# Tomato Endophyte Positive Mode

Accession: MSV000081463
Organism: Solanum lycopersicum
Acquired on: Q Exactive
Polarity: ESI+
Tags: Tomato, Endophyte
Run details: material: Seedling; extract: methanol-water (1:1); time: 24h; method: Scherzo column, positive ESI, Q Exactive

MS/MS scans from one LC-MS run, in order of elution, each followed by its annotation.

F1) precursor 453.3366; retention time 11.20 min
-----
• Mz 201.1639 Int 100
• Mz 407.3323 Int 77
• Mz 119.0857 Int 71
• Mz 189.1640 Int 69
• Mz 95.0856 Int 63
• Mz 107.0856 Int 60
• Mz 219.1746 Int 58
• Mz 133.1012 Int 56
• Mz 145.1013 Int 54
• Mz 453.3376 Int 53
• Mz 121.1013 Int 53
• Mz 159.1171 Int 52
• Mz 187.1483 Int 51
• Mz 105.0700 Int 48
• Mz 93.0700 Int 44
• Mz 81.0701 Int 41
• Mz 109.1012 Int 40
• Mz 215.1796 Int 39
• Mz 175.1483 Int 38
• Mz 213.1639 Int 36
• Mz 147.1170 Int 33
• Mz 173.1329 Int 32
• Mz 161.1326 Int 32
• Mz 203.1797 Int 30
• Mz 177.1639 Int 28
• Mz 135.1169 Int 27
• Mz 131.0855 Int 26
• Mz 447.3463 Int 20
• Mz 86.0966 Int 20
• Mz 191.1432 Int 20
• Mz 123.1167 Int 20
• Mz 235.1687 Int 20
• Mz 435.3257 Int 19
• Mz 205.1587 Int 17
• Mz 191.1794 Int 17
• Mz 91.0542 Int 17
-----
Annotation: Precursor ion composition C30H45O3+; no structure assigned.
Fragment ions: 81.0701 = C6H9+; 91.0542 = C7H7+; 93.0700 = C7H9+; 95.0856 = C7H11+; 105.0700 = C8H9+; 107.0856 = C8H11+; 109.1012 = C8H13+; 119.0857 = C9H11+; 121.1013 = C9H13+; 123.1167 = C9H15+; 131.0855 = C10H11+; 133.1012 = C10H13+; 135.1169 = C10H15+; 145.1013 = C11H13+; 147.1170 = C11H15+; 159.1171 = C12H15+; 161.1326 = C12H17+; 173.1329 = C13H17+; 175.1483 = C13H19+; 177.1639 = C13H21+; 187.1483 = C14H19+; 189.1640 = C14H21+; 191.1432 = C13H19O+; 191.1794 = C14H23+; 201.1639 = C15H21+; 203.1797 = C15H23+; 205.1587 = C14H21O+; 213.1639 = C16H21+; 215.1796 = C16H23+; 219.1746 = C15H23O+; 235.1687 = C15H23O2+; 407.3323 = C29H43O+ loss of CH2O2; 435.3257 = C30H43O2+ loss of H2O; 453.3376 = C30H45O3+ precursor

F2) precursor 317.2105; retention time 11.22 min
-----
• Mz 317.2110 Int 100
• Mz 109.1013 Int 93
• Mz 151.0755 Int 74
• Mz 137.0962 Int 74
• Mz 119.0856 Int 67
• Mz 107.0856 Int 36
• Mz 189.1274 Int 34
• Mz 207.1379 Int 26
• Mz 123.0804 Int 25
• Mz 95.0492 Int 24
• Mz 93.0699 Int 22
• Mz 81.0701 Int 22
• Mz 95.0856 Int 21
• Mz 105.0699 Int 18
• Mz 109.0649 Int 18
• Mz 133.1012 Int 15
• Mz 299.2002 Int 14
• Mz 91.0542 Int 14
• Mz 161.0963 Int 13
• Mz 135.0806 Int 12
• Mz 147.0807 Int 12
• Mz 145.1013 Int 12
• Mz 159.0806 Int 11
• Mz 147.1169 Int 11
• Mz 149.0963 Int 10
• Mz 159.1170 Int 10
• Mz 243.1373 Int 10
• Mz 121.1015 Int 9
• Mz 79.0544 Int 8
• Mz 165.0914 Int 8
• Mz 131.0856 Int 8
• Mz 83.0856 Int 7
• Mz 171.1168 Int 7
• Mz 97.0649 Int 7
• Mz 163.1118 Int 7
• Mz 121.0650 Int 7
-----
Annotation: Level 3: related to the [M+H-H2O]+ ion of FA 18:4+1O, CCC=CCC1C(=O)C=CC1CCCCCCCC(=O)O, with +C2H2O (+42.0106 Da). Ion formula C20H29O3+. The formula is firmer than the structure.
Fragment ions: 79.0544 = C6H7+; 81.0701 = C6H9+; 91.0542 = C7H7+; 93.0699 = C7H9+; 95.0492 = C6H7O+; 95.0856 = C7H11+; 105.0699 = C8H9+; 107.0856 = C8H11+; 109.0649 = C7H9O+; 109.1013 = C8H13+; 119.0856 = C9H11+ loss of C11H18O3; 121.0650 = C8H9O+ loss of C12H20O2; 121.1015 = C9H13+ loss of C11H16O3; 123.0804 = C8H11O+ loss of C12H18O2; 131.0856 = C10H11+ loss of C10H18O3; 133.1012 = C10H13+ loss of C10H16O3; 135.0806 = C9H11O+ loss of C11H18O2; 137.0962 = C9H13O+ loss of C11H16O2; 145.1013 = C11H13+ loss of C9H16O3; 147.0807 = C10H11O+ loss of C10H18O2; 147.1169 = C11H15+ loss of C9H14O3; 149.0963 = C10H13O+ loss of C10H16O2; 151.0755 = C9H11O2+ loss of C11H18O; 159.0806 = C11H11O+ loss of C9H18O2; 159.1170 = C12H15+ loss of C8H14O3; 161.0963 = C11H13O+ loss of C9H16O2; 163.1118 = C11H15O+ loss of C9H14O2; 165.0914 = C10H13O2+ loss of C10H16O; 171.1168 = C13H15+ loss of C7H14O3; 189.1274 = C13H17O+ loss of C7H12O2; 207.1379 = C13H19O2+ loss of C7H10O; 243.1373 = C16H19O2+ loss of C4H10O; 299.2002 = C20H27O2+ loss of H2O; 317.2110 = C20H29O3+ precursor

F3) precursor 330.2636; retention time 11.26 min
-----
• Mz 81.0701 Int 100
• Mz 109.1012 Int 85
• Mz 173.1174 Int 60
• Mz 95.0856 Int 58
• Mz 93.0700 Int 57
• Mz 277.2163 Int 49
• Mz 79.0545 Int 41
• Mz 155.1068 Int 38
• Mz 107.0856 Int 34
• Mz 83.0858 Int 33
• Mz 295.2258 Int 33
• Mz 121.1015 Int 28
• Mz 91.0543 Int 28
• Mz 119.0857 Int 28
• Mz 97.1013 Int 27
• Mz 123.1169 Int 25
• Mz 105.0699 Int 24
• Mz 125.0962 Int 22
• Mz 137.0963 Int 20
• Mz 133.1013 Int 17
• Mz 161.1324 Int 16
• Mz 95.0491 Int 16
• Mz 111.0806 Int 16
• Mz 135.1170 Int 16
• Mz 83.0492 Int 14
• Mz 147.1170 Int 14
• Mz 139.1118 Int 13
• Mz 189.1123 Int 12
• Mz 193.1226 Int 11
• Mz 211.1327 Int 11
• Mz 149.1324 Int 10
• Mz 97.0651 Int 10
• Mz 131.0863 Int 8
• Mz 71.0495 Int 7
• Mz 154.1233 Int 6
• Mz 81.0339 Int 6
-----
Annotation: Composition C18H36NO4+; not identified further. Estimated probability 1.00.
Fragment ions: 71.0495 = C4H7O+; 79.0545 = C6H7+; 81.0339 = C5H5O+; 81.0701 = C6H9+; 83.0492 = C5H7O+; 83.0858 = C6H11+; 91.0543 = C7H7+; 93.0700 = C7H9+; 95.0491 = C6H7O+; 95.0856 = C7H11+; 97.0651 = C6H9O+; 97.1013 = C7H13+; 105.0699 = C8H9+; 107.0856 = C8H11+; 109.1012 = C8H13+; 111.0806 = C7H11O+; 119.0857 = C9H11+; 121.1015 = C9H13+; 123.1169 = C9H15+; 125.0962 = C8H13O+; 131.0863 = C10H11+ loss of C8H25NO4; 133.1013 = C10H13+ loss of C8H23NO4; 135.1170 = C10H15+ loss of C8H21NO4; 137.0963 = C9H13O+ loss of C9H23NO3; 139.1118 = C9H15O+ loss of C9H21NO3; 147.1170 = C11H15+ loss of C7H21NO4; 149.1324 = C11H17+ loss of C7H19NO4; 154.1233 = C9H16NO+ loss of C9H20O3; 155.1068 = C9H15O2+ loss of C9H21NO2; 161.1324 = C12H17+ loss of C6H19NO4; 173.1174 = C9H17O3+ loss of C9H19NO; 189.1123 = C9H17O4+ loss of C9H19N; 277.2163 = C18H29O2+ loss of 2 H2O + NH3; 295.2258 = C18H31O3+ loss of H2O + NH3

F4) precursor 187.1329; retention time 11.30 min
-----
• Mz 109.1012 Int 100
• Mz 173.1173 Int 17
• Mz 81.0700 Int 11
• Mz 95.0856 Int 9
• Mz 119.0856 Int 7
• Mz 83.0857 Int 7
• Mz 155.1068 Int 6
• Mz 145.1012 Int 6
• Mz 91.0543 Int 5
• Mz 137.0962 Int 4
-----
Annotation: Composition C10H19O3+; not identified further. Likely class: Fatty Acyls. Estimated probability 1.00.
Fragment ions: 81.0700 = C6H9+ loss of C4H10O3; 83.0857 = C6H11+ loss of C4H8O3; 91.0543 = C7H7+ loss of C3H12O3; 95.0856 = C7H11+ loss of C3H8O3; 109.1012 = C8H13+ loss of C2H6O3; 119.0856 = C9H11+ loss of CH8O3; 137.0962 = C9H13O+ loss of CH6O2; 155.1068 = C9H15O2+ loss of CH4O; 173.1173 = C9H17O3+ loss of CH2

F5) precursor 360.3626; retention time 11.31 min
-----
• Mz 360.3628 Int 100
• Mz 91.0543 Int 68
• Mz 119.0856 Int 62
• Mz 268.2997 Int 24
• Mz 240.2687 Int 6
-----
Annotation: Composition C25H46N+; not identified further. Estimated probability 1.00.
Fragment ions: 91.0543 = C7H7+; 119.0856 = C9H11+; 240.2687 = C16H34N+ loss of C9H12; 268.2997 = C18H38N+ loss of C7H8; 360.3628 = C25H46N+ precursor

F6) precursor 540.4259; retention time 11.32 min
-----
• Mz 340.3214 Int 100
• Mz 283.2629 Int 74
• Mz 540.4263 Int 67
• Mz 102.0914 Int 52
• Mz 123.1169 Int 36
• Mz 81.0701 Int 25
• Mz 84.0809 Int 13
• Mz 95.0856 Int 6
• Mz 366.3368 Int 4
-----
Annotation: Composition C31H58NO6+; not identified further. Estimated probability 0.99.
Fragment ions: 81.0701 = C6H9+; 84.0809 = C5H10N+; 95.0856 = C7H11+; 102.0914 = C5H12NO+; 123.1169 = C9H15+; 283.2629 = C18H35O2+; 340.3214 = C21H42NO2+; 366.3368 = C23H44NO2+ loss of C8H14O4; 540.4263 = C31H58NO6+ precursor

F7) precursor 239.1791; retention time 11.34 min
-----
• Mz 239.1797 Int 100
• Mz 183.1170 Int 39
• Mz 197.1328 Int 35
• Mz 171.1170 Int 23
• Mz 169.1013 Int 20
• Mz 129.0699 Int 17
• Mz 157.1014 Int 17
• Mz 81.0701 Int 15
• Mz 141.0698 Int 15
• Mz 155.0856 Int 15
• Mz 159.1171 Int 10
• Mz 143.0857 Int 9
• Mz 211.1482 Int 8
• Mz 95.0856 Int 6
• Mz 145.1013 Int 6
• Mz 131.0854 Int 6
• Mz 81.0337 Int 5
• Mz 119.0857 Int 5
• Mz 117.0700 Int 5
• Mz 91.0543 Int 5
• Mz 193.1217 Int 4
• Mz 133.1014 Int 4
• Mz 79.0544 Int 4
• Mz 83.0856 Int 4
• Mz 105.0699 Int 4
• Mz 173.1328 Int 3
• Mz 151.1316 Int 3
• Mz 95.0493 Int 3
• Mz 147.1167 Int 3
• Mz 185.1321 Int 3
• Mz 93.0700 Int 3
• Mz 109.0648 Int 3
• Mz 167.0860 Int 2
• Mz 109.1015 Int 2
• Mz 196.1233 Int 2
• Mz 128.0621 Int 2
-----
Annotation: Composition C18H23+; not identified further. Estimated probability 0.98.
Fragment ions: 79.0544 = C6H7+ loss of C12H16; 81.0701 = C6H9+ loss of C12H14; 83.0856 = C6H11+ loss of C12H12; 91.0543 = C7H7+ loss of C11H16; 93.0700 = C7H9+ loss of C11H14; 95.0856 = C7H11+ loss of C11H12; 105.0699 = C8H9+ loss of C10H14; 109.1015 = C8H13+ loss of C10H10; 117.0700 = C9H9+ loss of C9H14; 119.0857 = C9H11+ loss of C9H12; 129.0699 = C10H9+ loss of C8H14; 131.0854 = C10H11+ loss of C8H12; 133.1014 = C10H13+ loss of C8H10; 141.0698 = C11H9+ loss of C7H14; 143.0857 = C11H11+ loss of C7H12; 145.1013 = C11H13+ loss of C7H10; 147.1167 = C11H15+ loss of C7H8; 155.0856 = C12H11+ loss of C6H12; 157.1014 = C12H13+ loss of C6H10; 159.1171 = C12H15+ loss of C6H8; 167.0860 = C13H11+ loss of C5H12; 169.1013 = C13H13+ loss of C5H10; 171.1170 = C13H15+ loss of C5H8; 173.1328 = C13H17+ loss of C5H6; 183.1170 = C14H15+ loss of C4H8; 185.1321 = C14H17+ loss of C4H6; 197.1328 = C15H17+ loss of C3H6; 211.1482 = C16H19+ loss of C2H4; 239.1797 = C18H23+ precursor

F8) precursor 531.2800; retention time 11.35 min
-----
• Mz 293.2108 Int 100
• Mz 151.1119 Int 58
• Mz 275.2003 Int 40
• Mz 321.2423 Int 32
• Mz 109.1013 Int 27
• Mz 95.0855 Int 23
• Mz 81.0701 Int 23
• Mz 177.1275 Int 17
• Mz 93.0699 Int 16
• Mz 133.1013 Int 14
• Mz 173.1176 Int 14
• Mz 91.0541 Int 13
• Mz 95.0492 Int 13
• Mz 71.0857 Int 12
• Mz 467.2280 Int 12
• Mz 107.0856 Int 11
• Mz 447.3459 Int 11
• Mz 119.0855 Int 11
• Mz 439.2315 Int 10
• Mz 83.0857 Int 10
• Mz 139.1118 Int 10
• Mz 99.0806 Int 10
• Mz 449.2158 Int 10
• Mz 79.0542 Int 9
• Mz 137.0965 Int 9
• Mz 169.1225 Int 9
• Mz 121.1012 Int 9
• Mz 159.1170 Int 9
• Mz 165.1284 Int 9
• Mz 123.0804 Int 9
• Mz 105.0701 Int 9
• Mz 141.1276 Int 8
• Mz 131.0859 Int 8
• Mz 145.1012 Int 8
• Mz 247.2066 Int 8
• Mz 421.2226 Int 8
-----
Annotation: Composition C26H43O11+; not identified further. Estimated probability 0.98.
Fragment ions: 71.0857 = C5H11+; 79.0542 = C6H7+; 81.0701 = C6H9+; 83.0857 = C6H11+; 91.0541 = C7H7+; 93.0699 = C7H9+; 95.0492 = C6H7O+; 95.0855 = C7H11+; 99.0806 = C6H11O+; 105.0701 = C8H9+; 107.0856 = C8H11+; 109.1013 = C8H13+; 119.0855 = C9H11+; 121.1012 = C9H13+; 123.0804 = C8H11O+; 131.0859 = C10H11+; 133.1013 = C10H13+; 137.0965 = C9H13O+; 139.1118 = C9H15O+; 141.1276 = C9H17O+; 145.1012 = C11H13+; 151.1119 = C10H15O+; 159.1170 = C12H15+; 165.1284 = C11H17O+; 169.1225 = C10H17O2+; 173.1176 = C9H17O3+; 177.1275 = C12H17O+; 247.2066 = C17H27O+; 275.2003 = C18H27O2+; 293.2108 = C18H29O3+; 321.2423 = C20H33O3+; 421.2226 = C23H33O7+ loss of C3H10O4; 439.2315 = C23H35O8+ loss of C3H8O3; 449.2158 = C24H33O8+ loss of C2H10O3; 467.2280 = C24H35O9+ loss of C2H8O2
